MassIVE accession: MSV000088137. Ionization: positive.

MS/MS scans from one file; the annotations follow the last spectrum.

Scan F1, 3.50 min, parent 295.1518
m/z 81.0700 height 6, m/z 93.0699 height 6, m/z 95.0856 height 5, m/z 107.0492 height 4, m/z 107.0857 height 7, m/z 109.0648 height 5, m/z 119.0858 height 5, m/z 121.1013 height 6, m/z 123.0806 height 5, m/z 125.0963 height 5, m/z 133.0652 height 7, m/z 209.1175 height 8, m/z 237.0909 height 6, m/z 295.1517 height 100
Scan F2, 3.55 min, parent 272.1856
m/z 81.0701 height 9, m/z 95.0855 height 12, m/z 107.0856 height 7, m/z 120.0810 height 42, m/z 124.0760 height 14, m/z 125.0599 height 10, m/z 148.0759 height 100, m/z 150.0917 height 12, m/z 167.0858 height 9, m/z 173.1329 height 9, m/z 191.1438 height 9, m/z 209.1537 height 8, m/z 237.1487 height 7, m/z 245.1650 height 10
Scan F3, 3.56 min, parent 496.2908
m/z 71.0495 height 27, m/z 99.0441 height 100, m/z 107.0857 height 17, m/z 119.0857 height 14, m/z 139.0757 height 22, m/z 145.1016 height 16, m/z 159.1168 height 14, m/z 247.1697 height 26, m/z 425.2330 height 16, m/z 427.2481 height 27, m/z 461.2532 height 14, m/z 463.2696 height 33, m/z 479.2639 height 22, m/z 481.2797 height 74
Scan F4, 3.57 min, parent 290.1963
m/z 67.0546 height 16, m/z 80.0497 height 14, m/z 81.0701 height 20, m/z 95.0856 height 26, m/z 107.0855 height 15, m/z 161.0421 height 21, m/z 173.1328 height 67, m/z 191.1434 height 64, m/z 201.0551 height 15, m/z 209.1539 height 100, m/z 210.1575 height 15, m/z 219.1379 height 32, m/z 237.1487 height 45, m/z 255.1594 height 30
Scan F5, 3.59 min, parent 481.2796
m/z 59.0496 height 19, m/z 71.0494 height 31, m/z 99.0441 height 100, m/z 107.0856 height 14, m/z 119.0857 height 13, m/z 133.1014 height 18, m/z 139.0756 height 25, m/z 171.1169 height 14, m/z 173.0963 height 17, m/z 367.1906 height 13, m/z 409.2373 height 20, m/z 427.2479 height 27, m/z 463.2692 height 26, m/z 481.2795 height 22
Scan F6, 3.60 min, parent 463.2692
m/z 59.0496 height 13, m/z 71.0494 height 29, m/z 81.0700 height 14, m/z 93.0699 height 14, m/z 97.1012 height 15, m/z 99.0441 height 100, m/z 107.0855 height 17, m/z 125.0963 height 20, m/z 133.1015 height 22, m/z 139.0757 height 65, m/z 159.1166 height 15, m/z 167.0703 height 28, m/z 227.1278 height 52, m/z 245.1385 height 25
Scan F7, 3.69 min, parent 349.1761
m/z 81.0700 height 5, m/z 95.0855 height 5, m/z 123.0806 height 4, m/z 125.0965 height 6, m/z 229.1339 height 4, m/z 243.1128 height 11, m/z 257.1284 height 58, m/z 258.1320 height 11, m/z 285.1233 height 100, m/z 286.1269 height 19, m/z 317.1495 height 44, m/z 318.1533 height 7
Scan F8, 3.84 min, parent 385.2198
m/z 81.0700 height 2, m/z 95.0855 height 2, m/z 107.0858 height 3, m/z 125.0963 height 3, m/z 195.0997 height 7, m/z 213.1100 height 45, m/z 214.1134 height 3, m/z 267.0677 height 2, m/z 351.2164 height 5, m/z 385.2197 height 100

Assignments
F1 (295.1518): Composition C14H24NaO5+; not identified further. Another ion of the same compound would help confirm this.
Peaks: m/z 81.0700 C6H9+; m/z 93.0699 C7H9+; m/z 95.0856 C7H11+; m/z 107.0492 C7H7O+; m/z 107.0857 C8H11+; m/z 109.0648 C7H9O+; m/z 119.0858 C9H11+; m/z 121.1013 C9H13+; m/z 123.0806 C8H11O+; m/z 125.0963 C8H13O+; m/z 133.0652 C9H9O+; m/z 209.1175 C12H17O3+; m/z 295.1517 C14H24NaO5+ (precursor)
F2 (272.1856): Composition C14H26NO4+; not identified further.
Peaks: m/z 81.0701 C6H9+; m/z 95.0855 C7H11+; m/z 107.0856 C8H11+; m/z 125.0599 C7H9O2+; m/z 173.1329 C13H17+; m/z 191.1438 C13H19O+; m/z 209.1537 C13H21O2+; m/z 237.1487 C14H21O3+
F3 (496.2908): Ion formula probably C26H42NO8+.
Peaks: m/z 71.0495 C4H7O+; m/z 99.0441 C5H7O2+; m/z 107.0857 C8H11+; m/z 119.0857 C9H11+; m/z 139.0757 C8H11O2+; m/z 145.1016 C11H13+; m/z 159.1168 C12H15+; m/z 247.1697 C16H23O2+; m/z 425.2330 C26H33O5+; m/z 461.2532 C26H37O7+; m/z 479.2639 C26H39O8+
F4 (290.1963): Ion C14H28NO5+, likely [M+NH4]+ of C14H24O5; structure open.
Peaks: m/z 67.0546 C5H7+; m/z 81.0701 C6H9+; m/z 95.0856 C7H11+; m/z 107.0855 C8H11+; m/z 173.1328 C13H17+; m/z 191.1434 C13H19O+; m/z 209.1539 C13H21O2+; m/z 219.1379 C14H19O2+; m/z 237.1487 C14H21O3+; m/z 255.1594 C14H23O4+
F5 (481.2796): Ion formula probably C26H41O8+.
Peaks: m/z 59.0496 C3H7O+; m/z 71.0494 C4H7O+; m/z 99.0441 C5H7O2+; m/z 107.0856 C8H11+; m/z 119.0857 C9H11+; m/z 133.1014 C10H13+; m/z 139.0756 C8H11O2+; m/z 171.1169 C13H15+; m/z 173.0963 C12H13O+; m/z 367.1906 C23H27O4+; m/z 409.2373 C26H33O4+; m/z 427.2479 C26H35O5+; m/z 463.2692 C26H39O7+; m/z 481.2795 C26H41O8+ (precursor)
F6 (463.2692): Composition C26H39O7+; not identified further.
Peaks: m/z 59.0496 C3H7O+; m/z 71.0494 C4H7O+; m/z 81.0700 C6H9+; m/z 93.0699 C7H9+; m/z 97.1012 C7H13+; m/z 99.0441 C5H7O2+; m/z 107.0855 C8H11+; m/z 125.0963 C8H13O+; m/z 133.1015 C10H13+; m/z 139.0757 C8H11O2+; m/z 159.1166 C12H15+; m/z 167.0703 C9H11O3+; m/z 227.1278 C12H19O4+; m/z 245.1385 C12H21O5+
F7 (349.1761): Ion C18H25N2O5+, likely [M+H]+ of C18H24N2O5; structure open.
Peaks: m/z 81.0700 C6H9+; m/z 95.0855 C7H11+; m/z 123.0806 C8H11O+; m/z 125.0965 C8H13O+; m/z 229.1339 C14H17N2O+; m/z 243.1128 C14H15N2O2+; m/z 257.1284 C15H17N2O2+; m/z 285.1233 C16H17N2O3+; m/z 317.1495 C17H21N2O4+
F8 (385.2198): Ion C18H34NaO7+, likely [M+Na]+ of C18H34O7; structure open.
Peaks: m/z 81.0700 C6H9+; m/z 95.0855 C7H11+; m/z 107.0858 C8H11+; m/z 125.0963 C8H13O+; m/z 195.0997 C9H16NaO3+; m/z 213.1100 C9H18NaO4+; m/z 385.2197 C18H34NaO7+ (precursor)
